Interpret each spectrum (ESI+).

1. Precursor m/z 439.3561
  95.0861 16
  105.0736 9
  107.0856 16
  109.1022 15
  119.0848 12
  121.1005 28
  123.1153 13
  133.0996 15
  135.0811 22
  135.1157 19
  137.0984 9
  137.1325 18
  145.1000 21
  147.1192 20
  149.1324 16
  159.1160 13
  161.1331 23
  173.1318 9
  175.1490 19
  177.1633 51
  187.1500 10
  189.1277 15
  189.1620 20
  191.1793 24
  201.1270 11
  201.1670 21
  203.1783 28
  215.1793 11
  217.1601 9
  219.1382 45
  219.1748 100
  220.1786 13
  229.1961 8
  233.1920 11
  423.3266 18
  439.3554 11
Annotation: Ion formula C30H47O2+; adduct and structure open. Likely class: Prenol lipids. Eluted at 471 s.
Peak assignments: 95.0861: C7H11+ | 107.0856: C8H11+ | 119.0848: C9H11+ | 121.1005: C9H13+ | 135.0811: C9H11O+ | 137.1325: C10H17+ | 149.1324: C11H17+ | 159.1160: C12H15+ | 161.1331: C12H17+ | 173.1318: C13H17+ | 177.1633: C13H21+ | 189.1277: C13H17O+ | 191.1793: C14H23+ | 201.1270: C14H17O+ | 203.1783: C15H23+ | 215.1793: C16H23+ | 219.1382: C14H19O2+ | 219.1748: C15H23O+ | 423.3266: C29H43O2+ loss of CH4 | 439.3554: precursor

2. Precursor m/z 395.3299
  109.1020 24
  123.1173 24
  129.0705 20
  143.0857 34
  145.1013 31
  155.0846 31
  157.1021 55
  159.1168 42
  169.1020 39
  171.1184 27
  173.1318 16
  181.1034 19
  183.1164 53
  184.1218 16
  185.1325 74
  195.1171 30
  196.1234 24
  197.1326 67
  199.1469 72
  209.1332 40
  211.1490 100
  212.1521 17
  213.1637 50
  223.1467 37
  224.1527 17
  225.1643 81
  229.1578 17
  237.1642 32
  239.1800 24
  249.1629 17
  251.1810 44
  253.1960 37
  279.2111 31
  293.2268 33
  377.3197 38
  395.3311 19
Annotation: Ion formula C28H43O+; adduct and structure open. Likely class: Steroids and steroid derivatives. Eluted at 472 s.
Peak assignments: 109.1020: C8H13+ | 123.1173: C9H15+ | 129.0705: C10H9+ | 143.0857: C11H11+ | 145.1013: C11H13+ | 155.0846: C12H11+ | 159.1168: C12H15+ | 169.1020: C13H13+ | 173.1318: C13H17+ | 183.1164: C14H15+ | 185.1325: C14H17+ | 195.1171: C15H15+ | 197.1326: C15H17+ | 199.1469: C15H19+ | 209.1332: C16H17+ | 211.1490: C16H19+ | 213.1637: C16H21+ | 225.1643: C17H21+ | 229.1578: C16H21O+ | 237.1642: C18H21+ | 239.1800: C18H23+ | 253.1960: C19H25+ | 279.2111: C21H27+ | 293.2268: C22H29+ | 377.3197: C28H41+ loss of H2O | 395.3311: precursor

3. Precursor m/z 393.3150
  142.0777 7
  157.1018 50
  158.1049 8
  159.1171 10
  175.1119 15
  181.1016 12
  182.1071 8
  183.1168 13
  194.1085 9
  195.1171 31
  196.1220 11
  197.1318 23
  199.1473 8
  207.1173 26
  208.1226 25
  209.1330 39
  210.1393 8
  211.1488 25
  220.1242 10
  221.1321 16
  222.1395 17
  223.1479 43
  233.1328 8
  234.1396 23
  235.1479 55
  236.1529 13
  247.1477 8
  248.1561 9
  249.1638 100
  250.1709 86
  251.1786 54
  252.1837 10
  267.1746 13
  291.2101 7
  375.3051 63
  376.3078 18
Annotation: Best ion formula, uncertain: C28H41O+. Eluted at 478 s.
Peak assignments: 157.1018: C12H13+ | 159.1171: C12H15+ | 175.1119: C12H15O+ | 181.1016: C14H13+ | 183.1168: C14H15+ | 195.1171: C15H15+ | 197.1318: C15H17+ | 199.1473: C15H19+ | 207.1173: C16H15+ | 209.1330: C16H17+ | 211.1488: C16H19+ | 220.1242: C17H16+• | 221.1321: C17H17+ | 222.1395: C17H18+• | 223.1479: C17H19+ | 234.1396: C18H18+• | 235.1479: C18H19+ | 249.1638: C19H21+ | 250.1709: C19H22+• | 251.1786: C19H23+ | 267.1746: C19H23O+ | 291.2101: C22H27+ | 375.3051: C28H39+ loss of H2O

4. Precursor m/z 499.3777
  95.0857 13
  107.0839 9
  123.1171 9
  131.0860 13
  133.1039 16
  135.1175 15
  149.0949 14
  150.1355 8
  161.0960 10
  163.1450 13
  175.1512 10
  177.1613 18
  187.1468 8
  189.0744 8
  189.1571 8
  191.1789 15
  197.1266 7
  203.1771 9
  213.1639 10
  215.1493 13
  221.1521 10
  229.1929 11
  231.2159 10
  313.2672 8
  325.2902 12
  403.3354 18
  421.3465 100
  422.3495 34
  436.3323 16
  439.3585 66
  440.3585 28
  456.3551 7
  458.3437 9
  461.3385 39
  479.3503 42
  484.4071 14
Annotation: Ion formula C32H51O4+; adduct and structure open. Eluted at 498 s.
Peak assignments: 95.0857: C7H11+ | 123.1171: C9H15+ | 131.0860: C10H11+ | 135.1175: C10H15+ | 161.0960: C11H13O+ | 191.1789: C14H23+ | 213.1639: C16H21+ | 325.2902: C24H37+ | 403.3354: C30H43+ loss of C2H8O4 | 421.3465: C30H45O+ loss of C2H6O3 | 436.3323: C30H44O2+• | 439.3585: C30H47O2+ loss of C2H4O2

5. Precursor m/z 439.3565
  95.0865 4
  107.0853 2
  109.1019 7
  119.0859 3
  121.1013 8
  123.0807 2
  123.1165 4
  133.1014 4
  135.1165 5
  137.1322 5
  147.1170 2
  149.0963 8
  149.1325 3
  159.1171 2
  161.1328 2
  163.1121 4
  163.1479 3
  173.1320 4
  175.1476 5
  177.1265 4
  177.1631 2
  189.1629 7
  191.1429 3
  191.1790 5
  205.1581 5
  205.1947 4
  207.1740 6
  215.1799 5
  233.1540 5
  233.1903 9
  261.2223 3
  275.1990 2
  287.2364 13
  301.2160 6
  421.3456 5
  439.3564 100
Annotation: Ion formula C30H47O2+; adduct and structure open. Likely class: Prenol lipids. Eluted at 500 s.
Peak assignments: 107.0853: C8H11+ | 109.1019: C8H13+ | 119.0859: C9H11+ | 121.1013: C9H13+ | 123.0807: C8H11O+ | 123.1165: C9H15+ | 133.1014: C10H13+ | 135.1165: C10H15+ | 137.1322: C10H17+ | 147.1170: C11H15+ | 149.0963: C10H13O+ | 149.1325: C11H17+ | 159.1171: C12H15+ | 161.1328: C12H17+ | 163.1121: C11H15O+ | 163.1479: C12H19+ | 173.1320: C13H17+ | 175.1476: C13H19+ | 177.1265: C12H17O+ | 177.1631: C13H21+ | 189.1629: C14H21+ | 191.1429: C13H19O+ | 191.1790: C14H23+ | 205.1581: C14H21O+ | 205.1947: C15H25+ | 207.1740: C14H23O+ | 215.1799: C16H23+ | 233.1540: C15H21O2+ | 233.1903: C16H25O+ | 261.2223: C18H29O+ | 275.1990: C18H27O2+ | 287.2364: C20H31O+ | 301.2160: C20H29O2+ | 421.3456: C30H45O+ loss of H2O | 439.3564: precursor

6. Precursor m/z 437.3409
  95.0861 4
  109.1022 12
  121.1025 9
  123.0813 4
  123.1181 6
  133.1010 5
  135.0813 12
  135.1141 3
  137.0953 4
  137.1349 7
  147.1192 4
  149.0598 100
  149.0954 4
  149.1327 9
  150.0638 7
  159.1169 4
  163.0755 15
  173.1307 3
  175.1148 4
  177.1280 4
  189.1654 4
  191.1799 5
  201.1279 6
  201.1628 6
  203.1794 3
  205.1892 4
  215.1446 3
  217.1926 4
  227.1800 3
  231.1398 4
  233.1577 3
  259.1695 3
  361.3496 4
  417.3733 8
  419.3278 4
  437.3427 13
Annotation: Ion formula C30H45O2+; adduct and structure open. Eluted at 510 s.
Peak assignments: 123.0813: C8H11O+ | 133.1010: C10H13+ | 135.0813: C9H11O+ | 137.0953: C9H13O+ | 149.0598: C9H9O2+ | 149.1327: C11H17+ | 159.1169: C12H15+ | 163.0755: C10H11O2+ | 177.1280: C12H17O+ | 191.1799: C14H23+ | 201.1279: C14H17O+ | 201.1628: C15H21+ | 437.3427: precursor

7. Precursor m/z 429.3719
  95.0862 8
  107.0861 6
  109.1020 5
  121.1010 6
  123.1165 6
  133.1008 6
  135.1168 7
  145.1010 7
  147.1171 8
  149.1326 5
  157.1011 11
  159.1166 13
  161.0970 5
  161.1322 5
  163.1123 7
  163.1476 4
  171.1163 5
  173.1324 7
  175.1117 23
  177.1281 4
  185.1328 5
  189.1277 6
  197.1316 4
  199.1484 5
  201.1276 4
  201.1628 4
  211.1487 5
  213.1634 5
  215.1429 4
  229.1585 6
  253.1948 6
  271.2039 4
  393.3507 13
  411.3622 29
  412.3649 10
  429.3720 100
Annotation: Ion formula C29H49O2+; adduct and structure open. Likely class: Steroids and steroid derivatives. Eluted at 518 s.
Peak assignments: 95.0862: C7H11+ | 107.0861: C8H11+ | 109.1020: C8H13+ | 121.1010: C9H13+ | 123.1165: C9H15+ | 133.1008: C10H13+ | 135.1168: C10H15+ | 145.1010: C11H13+ | 147.1171: C11H15+ | 149.1326: C11H17+ | 157.1011: C12H13+ | 159.1166: C12H15+ | 161.1322: C12H17+ | 163.1123: C11H15O+ | 163.1476: C12H19+ | 171.1163: C13H15+ | 173.1324: C13H17+ | 175.1117: C12H15O+ | 177.1281: C12H17O+ | 185.1328: C14H17+ | 189.1277: C13H17O+ | 197.1316: C15H17+ | 199.1484: C15H19+ | 201.1276: C14H17O+ | 201.1628: C15H21+ | 211.1487: C16H19+ | 213.1634: C16H21+ | 215.1429: C15H19O+ | 229.1585: C16H21O+ | 393.3507: C29H45+ loss of 2 H2O | 411.3622: C29H47O+ loss of H2O | 429.3720: precursor

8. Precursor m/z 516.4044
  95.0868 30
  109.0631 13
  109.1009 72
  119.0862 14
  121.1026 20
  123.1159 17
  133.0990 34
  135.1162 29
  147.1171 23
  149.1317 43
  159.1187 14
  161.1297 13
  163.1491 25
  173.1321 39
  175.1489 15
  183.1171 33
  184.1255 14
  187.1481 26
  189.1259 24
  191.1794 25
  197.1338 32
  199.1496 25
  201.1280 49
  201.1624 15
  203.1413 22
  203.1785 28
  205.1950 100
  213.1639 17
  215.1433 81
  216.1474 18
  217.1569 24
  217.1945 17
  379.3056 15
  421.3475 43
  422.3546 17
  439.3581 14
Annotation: Likely formula C32H50O4 ([M+NH4]+, ion C32H54NO4+). Eluted at 521 s.
Peak assignments: 109.1009: C8H13+ | 119.0862: C9H11+ | 123.1159: C9H15+ | 135.1162: C10H15+ | 147.1171: C11H15+ | 149.1317: C11H17+ | 173.1321: C13H17+ | 175.1489: C13H19+ | 183.1171: C14H15+ | 187.1481: C14H19+ | 191.1794: C14H23+ | 201.1280: C14H17O+ | 203.1785: C15H23+ | 205.1950: C15H25+ | 213.1639: C16H21+ | 215.1433: C15H19O+ | 217.1945: C16H25+ | 421.3475: C30H45O+ loss of C2H9NO3 | 422.3546: C30H46O+• | 439.3581: C30H47O2+ loss of C2H7NO2

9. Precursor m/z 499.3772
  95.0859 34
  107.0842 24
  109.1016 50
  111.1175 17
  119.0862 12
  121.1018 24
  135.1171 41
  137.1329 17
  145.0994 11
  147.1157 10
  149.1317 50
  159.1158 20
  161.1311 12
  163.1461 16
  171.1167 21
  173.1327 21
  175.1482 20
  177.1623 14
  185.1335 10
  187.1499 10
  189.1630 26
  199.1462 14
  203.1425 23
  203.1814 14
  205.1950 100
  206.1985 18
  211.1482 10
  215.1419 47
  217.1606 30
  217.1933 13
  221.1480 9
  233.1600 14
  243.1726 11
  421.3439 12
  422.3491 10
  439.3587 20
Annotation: Ion formula C32H51O4+; adduct and structure open. Eluted at 521 s.
Peak assignments: 95.0859: C7H11+ | 109.1016: C8H13+ | 111.1175: C8H15+ | 119.0862: C9H11+ | 121.1018: C9H13+ | 135.1171: C10H15+ | 137.1329: C10H17+ | 147.1157: C11H15+ | 149.1317: C11H17+ | 159.1158: C12H15+ | 171.1167: C13H15+ | 173.1327: C13H17+ | 175.1482: C13H19+ | 189.1630: C14H21+ | 203.1425: C14H19O+ | 205.1950: C15H25+ | 211.1482: C16H19+ | 215.1419: C15H19O+ | 439.3587: C30H47O2+ loss of C2H4O2

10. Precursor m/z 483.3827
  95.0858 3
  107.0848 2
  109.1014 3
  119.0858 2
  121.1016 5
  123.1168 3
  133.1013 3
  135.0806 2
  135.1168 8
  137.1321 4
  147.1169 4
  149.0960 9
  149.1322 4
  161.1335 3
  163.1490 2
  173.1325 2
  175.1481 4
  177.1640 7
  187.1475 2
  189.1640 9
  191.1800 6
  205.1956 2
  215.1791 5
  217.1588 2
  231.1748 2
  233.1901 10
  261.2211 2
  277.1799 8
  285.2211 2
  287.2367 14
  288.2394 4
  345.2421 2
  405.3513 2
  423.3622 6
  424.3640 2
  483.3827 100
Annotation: Ion formula C32H51O3+; adduct and structure open. Likely class: Prenol lipids. Eluted at 529 s.
Peak assignments: 95.0858: C7H11+ | 107.0848: C8H11+ | 109.1014: C8H13+ | 119.0858: C9H11+ | 121.1016: C9H13+ | 123.1168: C9H15+ | 133.1013: C10H13+ | 135.0806: C9H11O+ | 135.1168: C10H15+ | 137.1321: C10H17+ | 147.1169: C11H15+ | 149.0960: C10H13O+ | 149.1322: C11H17+ | 173.1325: C13H17+ | 175.1481: C13H19+ | 177.1640: C13H21+ | 187.1475: C14H19+ | 189.1640: C14H21+ | 191.1800: C14H23+ | 205.1956: C15H25+ | 215.1791: C16H23+ | 217.1588: C15H21O+ | 231.1748: C16H23O+ | 233.1901: C16H25O+ | 261.2211: C18H29O+ | 277.1799: C17H25O3+ | 285.2211: C20H29O+ | 287.2367: C20H31O+ | 345.2421: C22H33O3+ | 405.3513: C30H45+ loss of C2H6O3 | 423.3622: C30H47O+ loss of C2H4O2 | 483.3827: precursor

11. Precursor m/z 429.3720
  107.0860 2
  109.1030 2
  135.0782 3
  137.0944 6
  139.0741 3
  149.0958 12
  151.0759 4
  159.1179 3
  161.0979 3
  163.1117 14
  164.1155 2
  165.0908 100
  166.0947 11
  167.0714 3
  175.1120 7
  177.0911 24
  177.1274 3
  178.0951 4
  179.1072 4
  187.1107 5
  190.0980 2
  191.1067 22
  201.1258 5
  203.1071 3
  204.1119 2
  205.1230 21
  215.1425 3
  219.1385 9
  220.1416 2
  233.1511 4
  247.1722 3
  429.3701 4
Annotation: Ion formula C29H49O2+; adduct and structure open. Likely class: Prenol lipids. Eluted at 548 s.
Ranked candidates for C29H48O2 [M+H]+: Cc1c(C)c2c(c(C)c1O)CCC(C)(C=CCC(C)CCCC(C)CCCC(C)C)O2: 26% | other: 74%
Peak assignments: 149.0958: C10H13O+ | 163.1117: C11H15O+ | 165.0908: C10H13O2+ | 175.1120: C12H15O+ | 177.0911: C11H13O2+ | 187.1107: C13H15O+ | 191.1067: C12H15O2+ | 205.1230: C13H17O2+ | 219.1385: C14H19O2+ | 429.3701: precursor

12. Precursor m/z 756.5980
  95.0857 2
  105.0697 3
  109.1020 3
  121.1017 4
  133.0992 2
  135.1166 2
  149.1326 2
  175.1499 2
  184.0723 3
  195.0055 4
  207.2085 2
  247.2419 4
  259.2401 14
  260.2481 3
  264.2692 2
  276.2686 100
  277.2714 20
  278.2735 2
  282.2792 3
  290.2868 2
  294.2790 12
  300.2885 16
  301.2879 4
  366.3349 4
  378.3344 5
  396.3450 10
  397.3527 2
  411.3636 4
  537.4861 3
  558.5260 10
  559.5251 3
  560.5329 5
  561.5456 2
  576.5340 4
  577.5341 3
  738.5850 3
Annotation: Likely formula C43H81NO9 ([M+H]+, ion C43H82NO9+). Likely class: Sphingolipids. Eluted at 557 s.
Peak assignments: 121.1017: C9H13+ | 247.2419: C18H31+ | 276.2686: C19H34N+ | 294.2790: C19H36NO+ | 300.2885: C18H38NO2+ | 366.3349: C23H44NO2+ | 378.3344: C24H44NO2+ | 396.3450: C24H46NO3+ | 411.3636: C29H47O+ | 558.5260: C37H68NO2+ | 576.5340: C37H70NO3+

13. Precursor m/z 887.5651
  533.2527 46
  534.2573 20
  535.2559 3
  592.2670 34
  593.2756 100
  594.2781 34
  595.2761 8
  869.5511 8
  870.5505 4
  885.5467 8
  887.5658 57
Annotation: Likely formula C55H74N4O6 ([M+H]+, ion C55H75N4O6+). Likely class: Tetrapyrroles and derivatives. Eluted at 611 s.
Peak assignments: 533.2527: C33H33N4O3+ | 592.2670: C37H38NO6+ | 593.2756: C35H37N4O5+ | 887.5658: precursor

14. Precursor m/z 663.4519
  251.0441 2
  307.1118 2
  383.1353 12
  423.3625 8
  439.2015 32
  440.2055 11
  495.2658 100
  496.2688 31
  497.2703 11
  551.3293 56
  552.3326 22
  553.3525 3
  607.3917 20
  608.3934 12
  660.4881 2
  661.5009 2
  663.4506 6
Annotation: [M+H]+, C42H63O4P, CC(C)(C)c1ccc(OP(=O)(Oc2ccc(C(C)(C)C)cc2C(C)(C)C)Oc2ccc(C(C)(C)C)cc2C(C)(C)C)c(C(C)(C)C)c1, Tris(2,4-di-tert-butylphenyl)phosphate [level 2]. Belongs to Organic phosphoric acids and derivatives. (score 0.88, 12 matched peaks). Eluted at 618 s.
Peak assignments: 439.2015: C26H32O4P+ | 495.2658: C30H40O4P+ | 551.3293: C34H48O4P+ | 607.3917: C38H56O4P+ loss of C4H8 | 663.4506: precursor

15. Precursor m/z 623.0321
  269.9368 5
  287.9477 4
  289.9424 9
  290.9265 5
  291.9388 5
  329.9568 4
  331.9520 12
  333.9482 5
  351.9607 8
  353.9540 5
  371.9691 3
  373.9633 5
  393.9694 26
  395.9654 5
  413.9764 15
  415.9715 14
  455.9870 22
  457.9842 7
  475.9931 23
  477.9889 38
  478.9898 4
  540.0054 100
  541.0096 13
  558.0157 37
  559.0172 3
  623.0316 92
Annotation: No annotation. Eluted at 778 s.

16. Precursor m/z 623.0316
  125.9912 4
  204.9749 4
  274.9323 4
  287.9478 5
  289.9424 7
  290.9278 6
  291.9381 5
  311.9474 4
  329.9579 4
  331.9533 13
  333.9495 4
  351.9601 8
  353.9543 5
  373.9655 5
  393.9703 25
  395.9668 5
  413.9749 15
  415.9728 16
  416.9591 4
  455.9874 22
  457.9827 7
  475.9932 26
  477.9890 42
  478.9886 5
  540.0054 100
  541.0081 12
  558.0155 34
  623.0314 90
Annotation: Unassigned. Eluted at 779 s.

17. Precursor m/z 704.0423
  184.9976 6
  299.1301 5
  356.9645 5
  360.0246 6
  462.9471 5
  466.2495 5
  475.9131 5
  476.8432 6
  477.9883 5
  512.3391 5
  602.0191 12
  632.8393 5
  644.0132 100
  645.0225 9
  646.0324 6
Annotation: Formula only (level 4): C19H21ClF3N3O20, [M+H]+. Eluted at 804 s.
Peak assignments: 184.9976: C6H5ClF3O+ | 644.0132: C18H18ClF3NO19+ loss of CH4N2O | 645.0225: C17H20ClF2N2O20+ loss of C2H2FN

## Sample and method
Organism or sample type: Atta texana
Mass spectrometer: maXis
Study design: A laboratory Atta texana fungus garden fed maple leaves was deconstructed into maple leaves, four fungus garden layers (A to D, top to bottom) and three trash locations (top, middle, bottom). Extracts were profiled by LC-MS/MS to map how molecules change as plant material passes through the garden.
Run details: extract: dichloromethane-methanol (2:1); material: ant trash material; method: C18 reversed phase LC, maXis Q-TOF, ESI positive; setting: trash location TB
Dataset: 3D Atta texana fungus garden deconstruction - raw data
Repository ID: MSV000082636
